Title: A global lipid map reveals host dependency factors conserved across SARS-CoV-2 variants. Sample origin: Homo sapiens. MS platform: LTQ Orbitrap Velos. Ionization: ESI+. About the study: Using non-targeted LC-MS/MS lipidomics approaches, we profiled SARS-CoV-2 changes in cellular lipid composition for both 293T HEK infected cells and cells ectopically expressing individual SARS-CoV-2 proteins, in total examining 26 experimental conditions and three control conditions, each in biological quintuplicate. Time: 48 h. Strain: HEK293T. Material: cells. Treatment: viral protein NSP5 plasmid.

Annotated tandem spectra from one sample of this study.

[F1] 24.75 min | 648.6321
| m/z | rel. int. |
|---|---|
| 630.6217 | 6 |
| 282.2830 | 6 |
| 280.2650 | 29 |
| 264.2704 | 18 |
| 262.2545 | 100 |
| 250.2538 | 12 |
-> Composition C42H82NO3+; not identified further.
Fragment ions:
m/z 630.6217 C42H80NO2+ (H2O lost)
m/z 280.2650 C18H34NO+
m/z 264.2704 C18H34N+
m/z 262.2545 C18H32N+
m/z 250.2538 C17H32N+

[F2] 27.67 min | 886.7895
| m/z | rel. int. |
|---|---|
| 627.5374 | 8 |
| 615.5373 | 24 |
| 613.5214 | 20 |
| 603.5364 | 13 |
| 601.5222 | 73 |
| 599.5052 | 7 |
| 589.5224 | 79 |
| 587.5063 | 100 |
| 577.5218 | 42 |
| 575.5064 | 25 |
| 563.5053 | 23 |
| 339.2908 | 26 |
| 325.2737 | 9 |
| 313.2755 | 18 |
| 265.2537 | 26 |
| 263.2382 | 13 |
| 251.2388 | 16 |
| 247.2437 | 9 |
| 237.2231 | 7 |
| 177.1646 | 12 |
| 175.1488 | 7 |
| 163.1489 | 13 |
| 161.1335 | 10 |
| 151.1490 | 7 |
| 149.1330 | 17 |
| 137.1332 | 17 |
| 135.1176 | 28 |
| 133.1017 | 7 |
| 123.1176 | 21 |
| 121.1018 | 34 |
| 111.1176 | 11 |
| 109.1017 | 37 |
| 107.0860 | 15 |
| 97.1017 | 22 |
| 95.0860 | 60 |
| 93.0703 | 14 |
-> Level 3: TG 53:4 | C56H100O6 | [M+NH4]+.
Fragment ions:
m/z 627.5374 C41H71O4+
m/z 615.5373 C40H71O4+
m/z 613.5214 C40H69O4+
m/z 603.5364 C39H71O4+
m/z 601.5222 C39H69O4+
m/z 599.5052 C39H67O4+
m/z 589.5224 C38H69O4+
m/z 587.5063 C38H67O4+
m/z 577.5218 C37H69O4+
m/z 575.5064 C37H67O4+
m/z 563.5053 C36H67O4+
m/z 339.2908 C21H39O3+
m/z 313.2755 C19H37O3+
m/z 265.2537 C18H33O+
m/z 263.2382 C18H31O+
m/z 251.2388 C17H31O+
m/z 247.2437 C18H31+
m/z 237.2231 C16H29O+
m/z 177.1646 C13H21+
m/z 175.1488 C13H19+
m/z 163.1489 C12H19+
m/z 161.1335 C12H17+
m/z 151.1490 C11H19+
m/z 149.1330 C11H17+
m/z 137.1332 C10H17+
m/z 135.1176 C10H15+
m/z 133.1017 C10H13+
m/z 123.1176 C9H15+
m/z 121.1018 C9H13+
m/z 111.1176 C8H15+
m/z 109.1017 C8H13+
m/z 107.0860 C8H11+
m/z 97.1017 C7H13+
m/z 95.0860 C7H11+
m/z 93.0703 C7H9+

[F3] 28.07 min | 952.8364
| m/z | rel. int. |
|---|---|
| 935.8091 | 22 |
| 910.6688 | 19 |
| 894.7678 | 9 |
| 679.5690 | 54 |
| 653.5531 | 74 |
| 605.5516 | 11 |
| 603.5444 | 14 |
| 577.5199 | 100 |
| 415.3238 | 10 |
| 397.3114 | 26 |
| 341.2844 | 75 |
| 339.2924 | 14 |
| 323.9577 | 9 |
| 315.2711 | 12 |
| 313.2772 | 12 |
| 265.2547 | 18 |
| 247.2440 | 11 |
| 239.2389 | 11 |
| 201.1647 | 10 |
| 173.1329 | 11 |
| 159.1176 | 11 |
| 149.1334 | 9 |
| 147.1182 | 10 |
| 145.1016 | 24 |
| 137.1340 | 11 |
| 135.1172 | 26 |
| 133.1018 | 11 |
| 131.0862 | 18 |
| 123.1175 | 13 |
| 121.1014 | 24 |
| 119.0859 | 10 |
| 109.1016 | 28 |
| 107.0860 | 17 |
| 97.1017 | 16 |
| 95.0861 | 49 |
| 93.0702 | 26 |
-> [M+NH4]+ of TG 58:6, C61H106O6 (rule-based lipid annotation). Only the total of carbons and double bonds is known.
Fragment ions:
m/z 935.8091 C61H107O6+ (NH3 lost)
m/z 679.5690 C45H75O4+
m/z 653.5531 C43H73O4+
m/z 605.5516 C39H73O4+
m/z 577.5199 C37H69O4+
m/z 415.3238 C27H43O3+
m/z 397.3114 C27H41O2+
m/z 341.2844 C24H37O+
m/z 313.2772 C22H35N+•
m/z 265.2547 C18H33O+
m/z 247.2440 C18H31+
m/z 239.2389 C16H31O+
m/z 201.1647 C15H21+
m/z 173.1329 C13H17+
m/z 159.1176 C12H15+
m/z 149.1334 C11H17+
m/z 147.1182 C11H15+
m/z 145.1016 C11H13+
m/z 137.1340 C10H17+
m/z 135.1172 C10H15+
m/z 133.1018 C10H13+
m/z 131.0862 C10H11+
m/z 123.1175 C9H15+
m/z 121.1014 C9H13+
m/z 119.0859 C9H11+
m/z 109.1016 C8H13+
m/z 107.0860 C8H11+
m/z 97.1017 C7H13+
m/z 95.0861 C7H11+
m/z 93.0702 C7H9+

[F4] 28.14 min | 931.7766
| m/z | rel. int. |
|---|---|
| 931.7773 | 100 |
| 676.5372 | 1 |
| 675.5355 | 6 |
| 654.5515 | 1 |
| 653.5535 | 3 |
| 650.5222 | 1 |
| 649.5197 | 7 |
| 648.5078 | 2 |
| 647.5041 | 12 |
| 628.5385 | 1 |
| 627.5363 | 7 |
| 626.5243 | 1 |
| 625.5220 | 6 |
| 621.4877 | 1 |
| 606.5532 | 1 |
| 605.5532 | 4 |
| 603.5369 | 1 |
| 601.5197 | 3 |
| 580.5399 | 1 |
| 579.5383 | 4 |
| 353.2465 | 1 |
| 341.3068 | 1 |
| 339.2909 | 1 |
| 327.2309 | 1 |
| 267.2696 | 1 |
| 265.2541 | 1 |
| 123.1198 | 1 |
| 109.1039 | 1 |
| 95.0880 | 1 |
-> Likely formula C59H104O6 ([M+Na]+, ion C59H104NaO6+).
Fragment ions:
m/z 931.7773 C59H104NaO6+ (precursor)
m/z 675.5355 C43H72NaO4+
m/z 649.5197 C41H70NaO4+
m/z 647.5041 C41H68NaO4+
m/z 621.4877 C39H66NaO4+
m/z 605.5532 C39H73O4+
m/z 601.5197 C37H70NaO4+
m/z 579.5383 C37H71O4+
m/z 353.2465 C22H34NaO2+
m/z 341.3068 C21H41O3+
m/z 339.2909 C21H39O3+
m/z 327.2309 C20H32NaO2+
m/z 267.2696 C18H35O+
m/z 265.2541 C18H33O+

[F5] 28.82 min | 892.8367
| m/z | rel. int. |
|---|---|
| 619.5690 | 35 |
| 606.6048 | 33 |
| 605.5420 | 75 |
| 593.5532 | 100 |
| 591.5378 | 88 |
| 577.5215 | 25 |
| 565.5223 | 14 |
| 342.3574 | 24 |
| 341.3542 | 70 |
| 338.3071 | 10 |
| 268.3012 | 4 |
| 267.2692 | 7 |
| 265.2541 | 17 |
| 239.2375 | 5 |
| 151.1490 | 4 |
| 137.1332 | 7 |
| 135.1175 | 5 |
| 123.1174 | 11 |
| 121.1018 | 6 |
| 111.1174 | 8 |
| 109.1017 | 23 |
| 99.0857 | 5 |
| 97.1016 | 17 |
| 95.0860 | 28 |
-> Composition C56H110NO6+; not identified further.
Fragment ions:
m/z 619.5690 C40H75O4+
m/z 605.5420 C38H71NO4+•
m/z 593.5532 C38H73O4+
m/z 591.5378 C38H71O4+
m/z 577.5215 C37H69O4+
m/z 565.5223 C36H69O4+
m/z 338.3071 C21H40NO2+
m/z 268.3012 C18H38N+
m/z 267.2692 C18H35O+
m/z 265.2541 C18H33O+
m/z 239.2375 C16H31O+
m/z 151.1490 C11H19+
m/z 137.1332 C10H17+
m/z 135.1175 C10H15+
m/z 123.1174 C9H15+
m/z 121.1018 C9H13+
m/z 111.1174 C8H15+
m/z 109.1017 C8H13+
m/z 97.1016 C7H13+
m/z 95.0860 C7H11+

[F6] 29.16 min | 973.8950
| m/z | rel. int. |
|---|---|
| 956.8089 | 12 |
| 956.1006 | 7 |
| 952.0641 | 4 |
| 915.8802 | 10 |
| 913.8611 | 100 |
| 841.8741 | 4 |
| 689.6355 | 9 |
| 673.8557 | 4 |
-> Composition C61H117N2O6+; not identified further. This ion alone may not settle the call.
Fragment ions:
m/z 915.8802 C60H115O5+ (CH2N2O lost)
m/z 913.8611 C60H113O5+ (CH4N2O lost)

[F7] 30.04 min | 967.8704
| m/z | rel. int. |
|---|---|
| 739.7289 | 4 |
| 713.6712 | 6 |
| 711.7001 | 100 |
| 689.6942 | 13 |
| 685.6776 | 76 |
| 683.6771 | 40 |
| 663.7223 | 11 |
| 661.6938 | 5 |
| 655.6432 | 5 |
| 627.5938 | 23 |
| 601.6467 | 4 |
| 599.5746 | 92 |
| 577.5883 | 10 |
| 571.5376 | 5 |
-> Ion formula probably C61H116NaO6+.
Fragment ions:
m/z 713.6712 C44H89O6+
m/z 711.7001 C47H92NaO2+
m/z 655.6432 C45H83O2+
m/z 627.5938 C39H79O5+
m/z 599.5746 C39H76NaO2+
